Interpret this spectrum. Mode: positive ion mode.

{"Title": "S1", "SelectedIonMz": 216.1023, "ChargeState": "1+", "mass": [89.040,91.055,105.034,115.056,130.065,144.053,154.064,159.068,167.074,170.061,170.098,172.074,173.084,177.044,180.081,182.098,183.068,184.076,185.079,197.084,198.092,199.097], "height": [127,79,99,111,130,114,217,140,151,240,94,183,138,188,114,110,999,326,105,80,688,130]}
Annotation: Best formula C13H13NO2 as [M+H]+; not identified further. Observed at 4.0 min.
Peaks:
- 198.092 C13H12NO+ (H2O lost)
- 184.076 C12H10NO+ (CH4O lost)
- 180.081 C13H10N+ (2 H2O lost)
- 172.074 C11H10NO+ (C2H4O lost)
- 170.098 C12H12N+ (CH2O2 lost)
- 170.061 C11H8NO+ (C2H6O lost)
- 130.065 C9H8N+ (C4H6O2 lost)
- 105.034 C7H5O+ (C6H9NO lost)
- 91.055 C7H7+ (C6H7NO2 lost)

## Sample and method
Study organism: Homo sapiens
Acquired on: maXis
Preparation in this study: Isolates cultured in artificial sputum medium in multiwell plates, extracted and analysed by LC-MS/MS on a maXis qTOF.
Material: culture
Medium: artificial sputum medium
Dataset: CF Strains ASM Media
